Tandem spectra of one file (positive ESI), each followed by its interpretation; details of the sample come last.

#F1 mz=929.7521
1. 91.0541 | 1
2. 93.0695 | 1
3. 95.0853 | 3 "C7H11+"
4. 97.1009 | 1 "C7H13+"
5. 105.0696 | 1
6. 109.1009 | 2 "C8H13+"
7. 111.1165 | 1
8. 117.0697 | 1
9. 119.0852 | 1
10. 123.1164 | 1 "C9H15+"
11. 131.0848 | 1 "C10H11+"
12. 137.1318 | 1
13. 145.1004 | 1
14. 159.1158 | 1
15. 239.2359 | 2 "C16H31O+"
16. 267.2668 | 1 "C18H35O+"
17. 351.2282 | 13 "C22H32NaO2+"
18. 579.5325 | 20
19. 580.5363 | 1
20. 601.5141 | 15 "C37H70NaO4+"
21. 602.5181 | 1
22. 623.5007 | 11
23. 645.4830 | 23 "C41H66NaO4+"
24. 646.4884 | 1
25. 651.5326 | 6
26. 673.5139 | 14 "C43H70NaO4+"
27. 674.5167 | 1
28. 929.7526 | 100 "precursor"
Call: Best ion formula, uncertain: C59H102NaO6+. Retention time: 4265 s.

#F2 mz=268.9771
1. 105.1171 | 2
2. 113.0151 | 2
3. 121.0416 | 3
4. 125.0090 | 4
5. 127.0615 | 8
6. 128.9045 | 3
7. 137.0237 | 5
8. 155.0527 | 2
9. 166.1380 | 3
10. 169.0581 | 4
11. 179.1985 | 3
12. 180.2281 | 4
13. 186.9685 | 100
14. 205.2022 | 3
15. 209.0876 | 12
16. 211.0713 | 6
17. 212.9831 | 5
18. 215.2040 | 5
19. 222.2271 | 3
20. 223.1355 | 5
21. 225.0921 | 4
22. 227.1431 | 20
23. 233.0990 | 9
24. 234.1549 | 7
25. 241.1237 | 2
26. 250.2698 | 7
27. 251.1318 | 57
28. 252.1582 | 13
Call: No confident match or formula. Retention time: 4895 s.

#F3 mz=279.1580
1. 93.0690 | 12 "C7H9+"
2. 95.0853 | 33 "C7H11+"
3. 97.1011 | 11 "C7H13+"
4. 100.0877 | 8
5. 107.0857 | 15 "C8H11+"
6. 109.1007 | 27 "C8H13+"
7. 111.0797 | 11 "C7H11O+"
8. 121.1007 | 24 "C9H13+"
9. 123.0802 | 26 "C8H11O+"
10. 123.1164 | 32 "C9H15+"
11. 133.1008 | 10 "C10H13+"
12. 135.0801 | 12 "C9H11O+"
13. 135.1154 | 17
14. 137.0959 | 29 "C9H13O+"
15. 144.0747 | 8
16. 145.8687 | 8
17. 149.0228 | 100 "C8H5O3+"
18. 149.0951 | 10 "C10H13O+"
19. 191.1034 | 11
20. 201.0459 | 43
21. 219.0575 | 19
22. 221.1163 | 10 "C13H17O3+"
23. 243.2097 | 11
24. 244.2111 | 13
25. 261.1427 | 10
26. 261.1712 | 13
27. 261.2190 | 24
28. 262.2214 | 9
Call: C16H23O4+; most likely C16H22O4 as [M+H]+. No structure assigned. Class: Benzene and substituted derivatives. (p = 0.94). Retention time: 4999 s.
Structure candidates for C16H22O4 [M+H]+, most likely first: Dibutyl phthalate, CCCCOC(=O)c1ccccc1C(=O)OCCCC 0.30; Diisobutyl phthalate, CC(C)COC(=O)c1ccccc1C(=O)OCC(C)C 0.05; not listed 0.65

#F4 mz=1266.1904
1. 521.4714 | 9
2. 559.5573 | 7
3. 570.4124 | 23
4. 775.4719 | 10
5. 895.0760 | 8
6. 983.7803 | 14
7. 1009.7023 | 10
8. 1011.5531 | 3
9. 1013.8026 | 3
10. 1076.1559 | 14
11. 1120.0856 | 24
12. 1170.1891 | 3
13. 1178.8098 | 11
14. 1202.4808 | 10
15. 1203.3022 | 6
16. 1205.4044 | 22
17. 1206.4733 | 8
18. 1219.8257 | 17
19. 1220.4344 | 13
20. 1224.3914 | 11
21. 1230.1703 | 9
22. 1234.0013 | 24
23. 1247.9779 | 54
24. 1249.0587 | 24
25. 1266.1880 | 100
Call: Not annotated. Retention time: 4515 s.

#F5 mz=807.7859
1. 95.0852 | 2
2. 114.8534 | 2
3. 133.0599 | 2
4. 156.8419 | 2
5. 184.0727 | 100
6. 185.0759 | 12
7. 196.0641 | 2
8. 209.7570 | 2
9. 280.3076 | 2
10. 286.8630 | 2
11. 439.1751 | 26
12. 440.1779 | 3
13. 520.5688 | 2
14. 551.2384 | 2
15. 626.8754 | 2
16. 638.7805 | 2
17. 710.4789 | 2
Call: Unassigned. Retention time: 4389 s.

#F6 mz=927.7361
1. 91.0540 | 1 "C7H7+"
2. 93.0697 | 1 "C7H9+"
3. 95.0853 | 3 "C7H11+"
4. 97.1009 | 1 "C7H13+"
5. 105.0694 | 1
6. 107.0853 | 1
7. 109.1009 | 2 "C8H13+"
8. 117.0696 | 1
9. 119.0851 | 1 "C9H11+"
10. 121.1009 | 1 "C9H13+"
11. 123.1165 | 1 "C9H15+"
12. 131.0851 | 1 "C10H11+"
13. 135.1163 | 1 "C10H15+"
14. 239.2361 | 2 "C16H31O+"
15. 265.2516 | 2 "C18H33O+"
16. 351.2284 | 12 "C22H32NaO2+"
17. 577.5176 | 20
18. 578.5225 | 2
19. 599.4995 | 16
20. 600.5029 | 1
21. 623.5013 | 9
22. 624.5074 | 1
23. 645.4836 | 20
24. 646.4883 | 2
25. 649.5171 | 7
26. 671.4990 | 17 "C43H68NaO4+"
27. 672.5035 | 2
28. 927.7371 | 100 "precursor"
Call: Best ion formula, uncertain: C59H100NaO6+. Retention time: 4217 s.

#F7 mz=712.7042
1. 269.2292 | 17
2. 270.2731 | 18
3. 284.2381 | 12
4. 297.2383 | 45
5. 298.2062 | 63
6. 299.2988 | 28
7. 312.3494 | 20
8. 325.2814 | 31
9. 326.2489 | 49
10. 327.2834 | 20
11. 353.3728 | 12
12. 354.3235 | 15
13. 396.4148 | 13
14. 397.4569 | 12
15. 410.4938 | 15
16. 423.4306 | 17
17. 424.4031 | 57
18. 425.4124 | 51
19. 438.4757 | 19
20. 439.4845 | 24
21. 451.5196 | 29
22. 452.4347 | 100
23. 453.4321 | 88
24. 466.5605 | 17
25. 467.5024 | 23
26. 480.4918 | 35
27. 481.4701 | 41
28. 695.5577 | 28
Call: Unknown. Retention time: 4300 s.

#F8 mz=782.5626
1. 109.1004 | 1
2. 124.9995 | 3
3. 146.9812 | 49 "C2H5NaO4P+"
4. 184.0727 | 100
5. 264.2674 | 5 "C18H34N+"
6. 441.2366 | 1
7. 467.2546 | 2
8. 577.5166 | 19
9. 599.4987 | 29 "C37H68NaO4+"
10. 723.4888 | 4 "C39H73NaO8P+"
11. 782.5660 | 2 "precursor"
Call: The ion is C42H82NNaO8P+. Class: Glycerophospholipids. (p = 0.97). Retention time: 4782 s.

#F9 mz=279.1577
1. 95.0852 | 23 "C7H11+"
2. 107.0850 | 14 "C8H11+"
3. 109.1008 | 30 "C8H13+"
4. 111.9173 | 10
5. 119.0847 | 23 "C9H11+"
6. 121.1003 | 24 "C9H13+"
7. 123.0803 | 21 "C8H11O+"
8. 123.1162 | 23 "C9H15+"
9. 126.8575 | 8
10. 135.0811 | 11 "C9H11O+"
11. 135.1167 | 22 "C10H15+"
12. 137.0949 | 12 "C9H13O+"
13. 137.1325 | 13 "C10H17+"
14. 149.0228 | 100 "C8H5O3+"
15. 149.1322 | 13 "C11H17+"
16. 191.1032 | 17
17. 201.0452 | 42
18. 219.2105 | 9
19. 233.1127 | 11
20. 243.2086 | 14
21. 250.7846 | 9
22. 261.1637 | 16
23. 261.2204 | 27
24. 262.2234 | 13
25. 265.9082 | 10
Call: C16H23O4+; most likely C16H22O4 as [M+H]+. No structure assigned. (p = 0.95). Retention time: 4936 s.
Structure candidates for C16H22O4 [M+H]+, most likely first: Dibutyl phthalate, CCCCOC(=O)c1ccccc1C(=O)OCCCC 0.30; Diisobutyl phthalate, CC(C)COC(=O)c1ccccc1C(=O)OCC(C)C 0.05; not listed 0.65

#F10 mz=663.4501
1. 383.1392 | 1 "C22H24O4P+"
2. 439.2018 | 17 "C26H32O4P+"
3. 495.2639 | 100 "C30H40O4P+"
4. 551.3269 | 52 "C34H48O4P+"
5. 607.3890 | 11 "C38H56O4P+"
Call: Neutral formula C42H63O4P ([M+H]+); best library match Tris(2,4-di-tert-butylphenyl)phosphate, SMILES CC(C)(C)c1ccc(OP(=O)(Oc2ccc(C(C)(C)C)cc2C(C)(C)C)Oc2ccc(C(C)(C)C)cc2C(C)(C)C)c(C(C)(C)C)c1. Belongs to Organic acids and derivatives / Organic phosphoric acids and derivatives. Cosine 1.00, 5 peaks. Retention time: 4307 s.

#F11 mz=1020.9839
1. 90.0577 | 2
2. 95.0854 | 14 "C7H11+"
3. 96.8659 | 2
4. 97.1011 | 8 "C7H13+"
5. 109.1009 | 10 "C8H13+"
6. 111.1169 | 5 "C8H15+"
7. 123.1158 | 7 "C9H15+"
8. 125.1333 | 4
9. 137.1308 | 4
10. 151.1494 | 2
11. 205.0540 | 2
12. 222.7713 | 2
13. 223.0416 | 2
14. 267.2655 | 4
15. 267.3096 | 2
16. 397.3721 | 3
17. 429.3295 | 2
18. 446.4728 | 2
19. 618.6368 | 2
20. 624.6600 | 2
21. 663.6262 | 100 "C43H83O4+"
22. 663.8028 | 2
23. 719.6884 | 37 "C47H91O4+"
24. 723.5811 | 2
25. 825.9210 | 2
26. 866.8481 | 2
27. 944.7425 | 2
Call: Lipid: TG 62:0 (C65H126O6, [M+NH4]+). Sum composition; the individual chains are not resolved. Retention time: 4555 s.

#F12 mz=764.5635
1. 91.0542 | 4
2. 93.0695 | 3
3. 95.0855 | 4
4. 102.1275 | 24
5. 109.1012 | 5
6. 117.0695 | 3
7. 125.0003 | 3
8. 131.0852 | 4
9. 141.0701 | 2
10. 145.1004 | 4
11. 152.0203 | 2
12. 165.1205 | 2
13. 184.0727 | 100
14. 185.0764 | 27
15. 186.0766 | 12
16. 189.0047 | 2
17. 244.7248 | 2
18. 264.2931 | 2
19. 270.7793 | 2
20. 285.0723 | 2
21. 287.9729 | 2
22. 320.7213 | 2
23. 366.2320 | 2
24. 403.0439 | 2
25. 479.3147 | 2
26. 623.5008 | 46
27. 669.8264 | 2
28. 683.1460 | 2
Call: Unassigned. Retention time: 4563 s.

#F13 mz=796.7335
1. 95.0853 | 15 "C7H11+"
2. 97.1008 | 5 "C7H13+"
3. 109.1007 | 10 "C8H13+"
4. 111.1162 | 3
5. 123.1166 | 7 "C9H15+"
6. 126.0240 | 2
7. 137.1317 | 3
8. 184.0737 | 4
9. 190.8187 | 2
10. 211.2052 | 6 "C14H27O+"
11. 239.2362 | 13 "C16H31O+"
12. 264.2683 | 5 "C18H34N+"
13. 278.3086 | 2
14. 447.8117 | 2
15. 464.1678 | 2
16. 495.4400 | 3
17. 520.2359 | 2
18. 523.4705 | 100 "C33H63O4+"
19. 537.4806 | 6
20. 541.7980 | 2
21. 551.5018 | 49 "C35H67O4+"
22. 590.5730 | 2
23. 650.8547 | 2
24. 655.5392 | 2
25. 713.6387 | 2
Call: triacylglycerol; TG 46:0; C49H94O6; [M+NH4]+. Retention time: 4234 s.

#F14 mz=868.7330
1. 91.0541 | 9 "C7H7+"
2. 93.0697 | 7 "C7H9+"
3. 95.0853 | 32 "C7H11+"
4. 97.1009 | 9 "C7H13+"
5. 105.0696 | 8 "C8H9+"
6. 107.0852 | 5 "C8H11+"
7. 109.1009 | 23 "C8H13+"
8. 111.1166 | 7 "C8H15+"
9. 117.0695 | 6 "C9H9+"
10. 119.0852 | 10 "C9H11+"
11. 121.1007 | 7 "C9H13+"
12. 123.1165 | 13 "C9H15+"
13. 131.0851 | 13 "C10H11+"
14. 133.1007 | 8 "C10H13+"
15. 137.1319 | 6 "C10H17+"
16. 145.1005 | 8 "C11H13+"
17. 159.1164 | 6 "C12H15+"
18. 171.1160 | 6 "C13H15+"
19. 201.1632 | 5 "C15H21+"
20. 211.2048 | 13 "C14H27O+"
21. 239.2363 | 11 "C16H31O+"
22. 285.2412 | 9 "C17H33O3+"
23. 293.2257 | 6 "C22H29+"
24. 311.2361 | 7 "C22H31O+"
25. 313.2723 | 9 "C19H37O3+"
26. 523.4706 | 100 "C33H63O4+"
27. 595.4701 | 21 "C39H63O4+"
28. 623.5015 | 20 "C41H67O4+"
Call: triacylglycerol; TG 52:6; C55H94O6; [M+NH4]+. Retention time: 4163 s.

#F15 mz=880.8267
1. 95.0853 | 14 "C7H11+"
2. 97.1010 | 9 "C7H13+"
3. 109.1008 | 10 "C8H13+"
4. 111.1166 | 5 "C8H15+"
5. 123.1163 | 7 "C9H15+"
6. 125.1325 | 1
7. 137.1319 | 4
8. 151.1475 | 2
9. 239.2362 | 5 "C16H31O+"
10. 249.2563 | 2
11. 267.2672 | 7 "C18H35O+"
12. 341.3034 | 2
13. 551.5028 | 2
14. 579.5329 | 100 "C37H71O4+"
15. 607.5646 | 41 "C39H75O4+"
Call: Level 3: TG 52:0 | C55H106O6 | [M+NH4]+. Retention time: 4363 s.

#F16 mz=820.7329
1. 95.0853 | 47 "C7H11+"
2. 97.1009 | 16 "C7H13+"
3. 109.1008 | 35 "C8H13+"
4. 111.0800 | 12 "C7H11O+"
5. 111.1166 | 7 "C8H15+"
6. 121.1008 | 33 "C9H13+"
7. 123.1162 | 22 "C9H15+"
8. 125.0954 | 6 "C8H13O+"
9. 135.1162 | 32 "C10H15+"
10. 137.1313 | 15 "C10H17+"
11. 149.1320 | 7 "C11H17+"
12. 167.9786 | 10
13. 184.0735 | 16
14. 211.2064 | 8
15. 219.2100 | 17 "C16H27+"
16. 237.2197 | 14 "C16H29O+"
17. 239.2376 | 8
18. 285.2437 | 8
19. 311.2573 | 14 "C19H35O3+"
20. 313.2713 | 24
21. 334.1288 | 6
22. 360.3075 | 6
23. 521.4559 | 31 "C33H61O4+"
24. 523.4707 | 43 "C33H63O4+"
25. 547.4700 | 70 "C35H63O4+"
26. 549.4860 | 100 "C35H65O4+"
27. 575.5028 | 44 "C37H67O4+"
28. 577.5120 | 11
Call: triacylglycerol; TG 48:2; C51H94O6; [M+NH4]+. Retention time: 4200 s.

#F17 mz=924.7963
1. 91.0540 | 44 "C7H7+"
2. 93.0697 | 29 "C7H9+"
3. 95.0853 | 86 "C7H11+"
4. 97.1010 | 27 "C7H13+"
5. 105.0696 | 38 "C8H9+"
6. 107.0851 | 27 "C8H11+"
7. 109.1009 | 50 "C8H13+"
8. 117.0695 | 31 "C9H9+"
9. 119.0851 | 56 "C9H11+"
10. 121.1007 | 55 "C9H13+"
11. 123.1164 | 28 "C9H15+"
12. 131.0850 | 32 "C10H11+"
13. 133.1007 | 52 "C10H13+"
14. 135.1163 | 37 "C10H15+"
15. 145.1006 | 27 "C11H13+"
16. 147.1163 | 24 "C11H15+"
17. 149.1319 | 21 "C11H17+"
18. 171.1159 | 20 "C13H15+"
19. 203.1785 | 70 "C15H23+"
20. 204.1820 | 22
21. 265.2512 | 24 "C18H33O+"
22. 269.2256 | 33 "C20H29+"
23. 339.2880 | 48 "C21H39O3+"
24. 340.2920 | 24
25. 578.5201 | 26
26. 603.5322 | 53 "C39H71O4+"
27. 604.5355 | 100
28. 626.5192 | 33
Call: [M+NH4]+ of TG 56:6, C59H102O6 (rule-based lipid annotation). Sum composition; the individual chains are not resolved. Retention time: 4247 s.

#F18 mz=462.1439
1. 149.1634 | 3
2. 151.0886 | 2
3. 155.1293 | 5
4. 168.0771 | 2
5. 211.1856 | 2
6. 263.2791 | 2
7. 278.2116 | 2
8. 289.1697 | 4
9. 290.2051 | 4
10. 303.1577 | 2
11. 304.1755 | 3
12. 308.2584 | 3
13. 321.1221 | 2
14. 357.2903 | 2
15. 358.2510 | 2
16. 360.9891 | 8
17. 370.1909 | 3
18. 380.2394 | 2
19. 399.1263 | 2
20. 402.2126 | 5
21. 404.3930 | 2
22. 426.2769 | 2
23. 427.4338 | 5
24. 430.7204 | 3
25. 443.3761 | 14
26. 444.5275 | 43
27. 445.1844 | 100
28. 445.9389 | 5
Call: No confident match or formula. Retention time: 4523 s.

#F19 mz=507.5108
1. 95.0853 | 17 "C7H11+"
2. 97.1009 | 23 "C7H13+"
3. 103.0750 | 4 "C5H11O2+"
4. 109.1008 | 16 "C8H13+"
5. 111.1165 | 13 "C8H15+"
6. 115.0753 | 2
7. 121.1006 | 4 "C9H13+"
8. 123.1163 | 9 "C9H15+"
9. 125.0959 | 3 "C8H13O+"
10. 125.1318 | 5 "C9H17+"
11. 135.1166 | 5 "C10H15+"
12. 137.1317 | 5 "C10H17+"
13. 139.1112 | 5 "C9H15O+"
14. 149.1321 | 5 "C11H17+"
15. 153.1270 | 5 "C10H17O+"
16. 163.1475 | 4 "C12H19+"
17. 167.1419 | 3 "C11H19O+"
18. 177.1631 | 3 "C13H21+"
19. 181.1578 | 2 "C12H21O+"
20. 195.1745 | 2 "C13H23O+"
21. 209.1890 | 2 "C14H25O+"
22. 243.0160 | 2
23. 243.2309 | 3 "C15H31O2+"
24. 313.3081 | 2
25. 433.4441 | 3
26. 435.4548 | 3 "C30H59O+"
27. 453.4651 | 49 "C30H61O2+"
28. 507.5112 | 100 "precursor"
Call: Best ion formula, uncertain: C34H67O2+. (p = 0.52). Retention time: 4214 s.

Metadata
Source: Mus musculus
Mass spectrometer: LTQ Orbitrap Velos
Preparation in this study: MPLEx chloroform/methanol extraction of homogenized cortex, lipid phase analysed by reversed-phase LC-MS/MS (C18 HSS T3 150 mm column), positive mode, LTQ Orbitrap Velos.
Material: brain cortex
Method: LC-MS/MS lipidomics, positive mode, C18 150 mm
Extract: MPLEx chloroform/methanol, lipid phase
Treatment: mock (PBS)
Strain: C57BL/6J
Time: 6 days
Study: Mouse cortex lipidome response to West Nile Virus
Tags: omics, lipidomics, WNV
